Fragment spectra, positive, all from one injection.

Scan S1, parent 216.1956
57.0705  3 C4H9+
76.0762  51 C3H10NO+
81.0704  2 C6H9+
84.0812  6 C5H10N+
85.0652  8 C5H9O+
99.0444  4
102.0916  3 C5H12NO+
115.0392  2
116.1071  81 C6H14NO+
123.1168  4 C9H15+
158.0598  3
159.0650  4
160.1331  2
216.1955  100 precursor
Annotation?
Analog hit: 4-Hydroxy-1-(2-hydroxyethyl)-2,2,6,6-tetramethylpiperidine | CC1(C)CC(O)CC(C)(C)N1CCO | [M+H]+ | delta +14.0157 | +CH2. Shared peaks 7, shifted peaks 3. Ion C12H26NO2+, neutral C12H25NO2. The formula is firmer than the structure. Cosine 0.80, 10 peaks. Elutes at 0.3 min.

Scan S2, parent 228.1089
54.0343  3
57.0704  2
81.0448  4 C4H5N2+
83.0480  8
84.0321  3
98.0348  2
109.0512  7 C4H5N4+
115.0503  56 C4H7N2O2+
127.0377  10
128.0453  6 C4H6N3O2+
137.0457  2
140.0454  7 C5H6N3O2+
141.0529  5
141.0768  14 C5H9N4O+
141.1021  10 C7H13N2O+
142.0610  100 C5H8N3O2+
152.0450  7 C6H6N3O2+
164.0564  73 C6H6N5O+
166.0720  10 C6H8N5O+
167.0566  2
168.0641  7
169.0715  4
169.0972  3
170.0786  3
181.0589  6
196.0826  64 C7H10N5O2+
211.1074  10 C8H13N5O2+•
228.1087  12 precursor
Annotation?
C8H14N5O3+; most likely C8H13N5O3 as [M+H]+. No structure assigned. Confidence 0.95. Elutes at 0.3 min.

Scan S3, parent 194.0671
54.0341  2 C3H4N+
56.9652  1
57.0452  2 C2H5N2+
82.0405  2 C3H4N3+
83.0244  1
108.9614  2
109.0510  37 C4H5N4+
109.9593  1
111.0669  1
122.0587  4 C5H6N4+•
123.0667  2 C5H7N4+
137.0457  34 C5H5N4O+
149.0117  2
149.0595  4
150.0768  5 C6H8N5+
162.0410  3 C6H4N5O+
165.9873  1
166.0734  1
166.9850  3
189.0006  2
194.0670  100 precursor
Annotation?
C7H8N5O2+; most likely C7H7N5O2 as [M+H]+. No structure assigned. Likely class: Diazines. Confidence 0.93. Elutes at 0.3 min.
Ranked candidates for C7H7N5O2 [M+H]+: Toxoflavin, Cn1ncnc2c(=O)n(C)c(=O)nc1-2 0.44 | Fervenulin, Cn1c(=O)c2ncnnc2n(C)c1=O 0.11 | none of these 0.45

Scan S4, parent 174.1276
55.9350  5
57.0342  2
57.0704  7 C4H9+
72.9374  2
74.0605  11
79.0816  2
83.9742  1
89.9639  6
117.9592  2
118.0650  8 C8H8N+
123.9453  2
125.0044  1
128.9508  2
129.9517  3
131.0728  3 C9H9N+•
132.0807  21 C9H10N+
144.0805  5 C10H10N+
145.0882  4 C10H11N+•
146.0816  2
146.0954  2
147.9630  3
158.0967  3 C11H12N+
159.1044  9 C11H13N+•
167.0060  2
167.0554  3
174.1277  100 precursor
Annotation?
C12H16N+; most likely C12H15N as [M+H]+. No structure assigned. Confidence 0.95. Elutes at 0.4 min.
Ranked candidates for C12H15N [M+H]+: 2,2,4-Trimethyl-1,2-dihydroquinoline, CC1=CC(C)(C)Nc2ccccc21 0.20 | none of these 0.80

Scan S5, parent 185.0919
60.0450  32 C2H6NO+
70.0656  100 C4H8N+
72.0815  5 C4H10N+
75.9968  5
86.0968  7 C5H12N+
98.0602  12 C5H8NO+
115.9638  8
116.9719  10
117.9797  12
125.0714  10 C6H9N2O+
132.9671  8
136.9122  5
137.0705  5 C7H9N2O+
139.0862  9 C7H11N2O+
157.0970  17 C7H13N2O2+
167.0816  8 C8H11N2O2+
173.0047  7
185.0922  54 precursor
Best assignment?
Ion formula C8H13N2O3+; adduct and structure open. Confidence 1.00. Elutes at 0.4 min.
Ranked candidates for C8H12N2O3 [M+H]+: O=C1NC(CO)C(=O)N2CCCC12 0.47 | none of these 0.53

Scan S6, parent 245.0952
70.0657  23 C4H8N+
98.0603  5 C5H8NO+
120.0809  19 C8H10N+
125.0709  15 C6H9N2O+
153.0654  3
153.1024  4
154.0735  5
181.0968  100 C9H13N2O2+
217.1336  3
245.0963  3 precursor
Which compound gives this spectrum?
C10H17N2O3S+; most likely C10H16N2O3S as [M+H]+. No structure assigned. Confidence 1.00. Elutes at 0.4 min.
Ranked candidates for C10H16N2O3S [M+H]+: Cyclo(L-Pro-OMet), C[S+]([O-])CCC1NC(=O)C2CCCN2C1=O 0.45 | none of these 0.55

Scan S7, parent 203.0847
84.0443  3
99.0552  11 C4H7N2O+
127.0499  4
127.0867  22 C6H11N2O+
155.0814  100 C7H11N2O2+
185.1317  4
Best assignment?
Ion formula C8H15N2O2S+; adduct and structure open. Confidence 0.99. Elutes at 0.4 min.

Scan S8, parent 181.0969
54.0051  2
70.0657  18 C4H8N+
81.8792  3
84.0448  4 C4H6NO+
96.0810  3 C6H10N+
125.0709  46 C6H9N2O+
153.1021  43 C8H13N2O+
153.1376  4
172.8629  2
181.0969  100 precursor
Identity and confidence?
Ion formula C9H13N2O2+; adduct and structure open. Confidence 1.00. Elutes at 0.7 min.
Ranked candidates: O=C1NC(CCO)C(=O)N2CCCC12 as [M+H-H2O]+ 0.13 | CC=C1NC(=O)C2CCCN2C1=O as [M+H]+ 0.10 | none of these 0.77

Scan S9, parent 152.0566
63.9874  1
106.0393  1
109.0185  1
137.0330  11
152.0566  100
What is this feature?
Ion formula C5H6N5O+; adduct and structure open. Confidence 0.96. Elutes at 1.4 min.

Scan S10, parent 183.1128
57.0702  2
69.0703  4 C5H9+
70.0657  31 C4H8N+
71.0608  3
72.0446  3
72.0814  2
72.9381  2
74.0970  11 C4H12N+
81.0705  2
84.0812  5 C5H10N+
86.0969  28 C5H12N+
96.0816  2
98.0968  12 C6H12N+
99.0557  13 C4H7N2O+
100.1124  4 C6H14N+
105.0333  3
112.0632  4
113.9639  3
127.1230  61 C7H15N2+
131.9749  3
138.0910  2
138.1279  36
155.1178  100 C8H15N2O+
155.1533  13
155.9739  4
177.9556  3
183.1122  7 precursor
Annotation?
Ion formula C9H15N2O2+; adduct and structure open. Likely class: Carboxylic acids and derivatives. Confidence 0.97. Elutes at 1.5 min.
Ranked candidates for C9H14N2O2 [M+H]+: Cyclo(dehydroala-Leu), C=C1NC(=O)C(CC(C)C)NC1=O 0.22 | Cyclo-(dehydroAla-Ile), C=C1NC(=O)C(C(C)CC)NC1=O 0.04 | none of these 0.74

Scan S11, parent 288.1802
56.0501  7 C3H6N+
58.0656  4 C3H8N+
72.0813  5 C4H10N+
74.0606  100 C3H8NO+
81.0704  3
100.0758  10 C5H10NO+
123.1172  7 C9H15+
156.1374  10
226.2432  5
288.1804  18 precursor
What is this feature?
C14H26NO5+; most likely C14H25NO5 as [M+H]+. No structure assigned. Confidence 0.99. Elutes at 1.7 min.
Ranked candidates for C14H25NO5 [M+H]+: COC(=O)CCC(=O)OC1CC(C)(C)N(O)C(C)(C)C1 0.16 | CC1(C)CC(OC(=O)CCCC(=O)O)CC(C)(C)N1O (in silico) 0.11 | CC(CC(=O)O)C(=O)OC1CC(C)(C)N(O)C(C)(C)C1 0.04 | none of these 0.69

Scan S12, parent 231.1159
84.0447  3
99.0921  3
101.0715  3
127.0503  2
127.0867  12 C6H11N2O+
138.0912  4
155.1178  19 C8H15N2O+
183.1127  100 C9H15N2O2+
197.0178  2
Identity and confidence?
Ion formula C10H19N2O2S+; adduct and structure open. Likely class: Carboximidic acids and derivatives. Confidence 1.00. Elutes at 1.7 min.

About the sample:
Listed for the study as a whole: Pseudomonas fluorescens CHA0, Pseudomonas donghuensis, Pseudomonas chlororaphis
Mass spectrometer: Q Exactive HF
Preparation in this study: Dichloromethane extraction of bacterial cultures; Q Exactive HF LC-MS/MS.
Extract: dichloromethane
Dataset: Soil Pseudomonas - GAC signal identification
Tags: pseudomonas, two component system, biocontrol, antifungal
